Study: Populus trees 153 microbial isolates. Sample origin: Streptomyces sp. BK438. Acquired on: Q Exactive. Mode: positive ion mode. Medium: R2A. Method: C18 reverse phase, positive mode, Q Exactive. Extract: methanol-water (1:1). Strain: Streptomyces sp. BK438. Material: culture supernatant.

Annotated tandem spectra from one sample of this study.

{"Title": 1, "PrecMz": 404.2393, "Charge": "1+", "RtS": 38, "mz": [132.1020,186.0763,195.1491,197.1283,203.1390,223.1441,225.1598,242.1861,243.1339,254.1863,320.1969,321.1447,321.2003,332.1970,339.1551,350.2074,351.2105,368.2181,386.2285,404.2387], "intensity": [7,4,20,4,6,44,8,9,7,10,100,5,12,11,9,30,4,16,18,14], "label": ["C6H14NO2+","C8H12NO4+","C11H19N2O+","C10H17N2O2+","C9H19N2O3+","C12H19N2O2+ loss of C6H15NO5","C12H21N2O2+ loss of C6H13NO5","C12H24N3O2+ loss of C6H10O5","C11H19N2O4+ loss of C7H15NO3","C13H24N3O2+ loss of C5H10O5","C17H26N3O3+ loss of CH8O4","","","C18H26N3O3+ loss of H8O4","","C18H28N3O4+ loss of 3 H2O","","C18H30N3O5+ loss of 2 H2O","C18H32N3O6+ loss of H2O","precursor"]}
Result: Likely formula C18H33N3O7 ([M+H]+, ion C18H34N3O7+). (p = 0.81)

{"Title": 2, "PrecMz": 338.1265, "Charge": "1+", "RtS": 113, "mz": [103.0390,104.0528,115.0389,116.0705,120.0478,144.0656,152.0706,173.0809,177.0579,189.0580,189.0757,198.0761,200.0741,200.0917,201.0953,208.0968,218.0860,218.1024,219.1057,232.1442,246.0797,254.1023,272.1132,302.1057,303.1085,320.1162,321.1205], "intensity": [9,29,4,12,6,59,7,15,9,5,5,11,19,90,6,15,18,100,6,6,5,16,8,37,5,51,5], "label": ["C4H7O3+","C4H10NS+","C5H7O3+","C5H10NO2+","C4H10NOS+","C6H10NO3+ loss of C7H14O4S","C8H10NO2+ loss of C5H14O5S","C8H13O4+ loss of C5H11NO3S","C7H13O3S+ loss of C6H11NO4","C8H13O3S+ loss of C5H11NO4","C8H13O5+ loss of C5H11NO2S","C9H12NO4+ loss of C4H12O3S","C9H14NO2S+ loss of C4H10O5","C9H14NO4+ loss of C4H10O3S","","C11H14NO3+ loss of C2H10O4S","","C9H16NO5+ loss of C4H8O2S","","","C10H16NO4S+ loss of C3H8O3","C12H16NO5+ loss of CH8O2S","C12H18NO6+ loss of CH6OS","C13H20NO5S+ loss of 2 H2O","","C13H22NO6S+ loss of H2O",""]}
Result: Likely formula C13H23NO7S ([M+H]+, ion C13H24NO7S+). (p = 0.90)

{"Title": 3, "PrecMz": 368.1340, "Charge": "1+", "RtS": 165, "mz": [115.0389,136.0756,165.0546,182.0812,187.0601,214.0862,232.0968,233.1002,260.0916,278.1022], "intensity": [24,19,12,9,18,5,100,8,12,22], "label": ["C5H7O3+","C8H10NO+","C9H9O3+","C9H12NO3+ loss of C8H10O5","C8H11O5+ loss of C9H11NO3","C13H12NO2+ loss of C4H10O6","C13H14NO3+ loss of C4H8O5","","C14H14NO4+ loss of C3H8O4","C14H16NO5+ loss of C3H6O3"]}
Result: Formula only (level 4): ion C17H22NO8+; adduct uncertain.

{"Title": 4, "PrecMz": 395.1817, "Charge": "1+", "RtS": 171, "mz": [118.0862,120.0808,136.0757,137.0790,166.0863,168.1019,182.0813,186.1124,214.1073,232.0968,250.1074,251.1108,260.0917,278.1024], "intensity": [5,7,100,5,6,6,4,8,7,18,46,5,4,10], "label": ["C5H12NO2+","C8H10N+","C8H10NO+","","C9H12NO2+","C9H14NO2+","C9H12NO3+","C9H16NO3+","C10H16NO4+ loss of C9H11NO3","C13H14NO3+ loss of C6H13NO4","C13H16NO4+ loss of C6H11NO3","","C14H14NO4+ loss of C5H13NO3","C14H16NO5+ loss of C5H11NO2"]}
Result: Likely formula C19H26N2O7 ([M+H]+, ion C19H27N2O7+). Likely class: Carboxylic acids and derivatives. (p = 0.97)

{"Title": 5, "PrecMz": 440.2392, "Charge": "1+", "RtS": 200, "mz": [116.0706,183.1492,184.0968,212.0917,213.0952,229.1547,230.1583,325.1758,357.1809], "intensity": [6,6,9,100,7,38,8,15,13], "label": ["C5H10NO2+","C10H19N2O+","C9H14NO3+","C10H14NO4+","","C11H21N2O3+","","C16H25N2O5+ loss of C5H9NO2","C20H25N2O4+ loss of CH9NO3"]}
Result: Likely formula C21H33N3O7 ([M+H]+, ion C21H34N3O7+). (p = 0.97)

{"Title": 6, "PrecMz": 340.1368, "Charge": "1+", "RtS": 207, "mz": [122.0966,154.0838,155.0312,166.0476,181.0970,182.0809,183.1128,193.0968,196.0968,226.1050,227.0526,227.0792,227.1084,228.0556,250.1048,256.0788,268.1155,275.1471,276.1495,279.1344,294.1810,297.1446,323.1604,340.1367], "intensity": [3,2,1,1,1,2,1,1,2,24,20,1,1,1,2,2,24,2,1,1,1,1,4,100], "label": ["C8H12N+","C6H13NNaO2+ loss of C8H10O5","C5H8NaO4+ loss of C9H15NO3","C6H9NNaO3+ loss of C8H14O4","","C9H12NO3+ loss of C5H11NaO4","","","C10H14NO3+ loss of C4H9NaO4","C9H17NNaO4+ loss of C5H6O3","C8H12NaO6+ loss of C6H11NO","","","","C11H17NNaO4+ loss of C3H6O3","C9H15NNaO6+ loss of C5H8O","C11H19NNaO5+ loss of C3H4O2","","","","","","","precursor"]}
Result: Likely formula C14H23NO7 ([M+Na]+, ion C14H23NNaO7+). (p = 0.92)

{"Title": 7, "PrecMz": 437.1893, "Charge": "1+", "RtS": 218, "mz": [149.0232,251.1365,252.0840,319.1630,324.1053,325.1086,347.1581,365.1682,366.1723,437.1893], "intensity": [2,16,2,4,36,2,1,21,2,100], "label": ["C8H5O3+","C11H20N2NaO3+ loss of C8H10O5","C10H15NNaO5+ loss of C9H15NO3","C15H24N2NaO4+ loss of C4H6O4","C13H19NNaO7+ loss of C6H11NO","","C16H24N2NaO5+ loss of C3H6O3","C16H26N2NaO6+ loss of C3H4O2","","precursor"]}
Result: Likely formula C19H30N2O8 ([M+Na]+, ion C19H30N2NaO8+). (p = 0.98)

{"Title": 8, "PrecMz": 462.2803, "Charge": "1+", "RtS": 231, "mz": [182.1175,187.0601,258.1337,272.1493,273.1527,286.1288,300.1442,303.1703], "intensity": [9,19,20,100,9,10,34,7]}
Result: No confident match or formula.

{"Title": 9, "PrecMz": 374.1208, "Charge": "1+", "RtS": 240, "mz": [130.0652,132.1018,142.0627,168.0893,188.0682,224.1524,227.0526,228.0558,260.0891,284.0893,302.0999,303.1030,374.1211], "intensity": [3,2,2,2,4,4,36,2,7,3,27,2,100], "label": ["C9H8N+","C6H14NO2+","C8H9NNa+","","C9H11NNaO2+ loss of C8H10O5","","C8H12NaO6+ loss of C9H9NO","","C12H15NNaO4+ loss of C5H6O3","C14H15NNaO4+ loss of C3H6O3","C14H17NNaO5+ loss of C3H4O2","","precursor"]}
Result: Likely formula C17H21NO7 ([M+Na]+, ion C17H21NNaO7+). (p = 0.95)
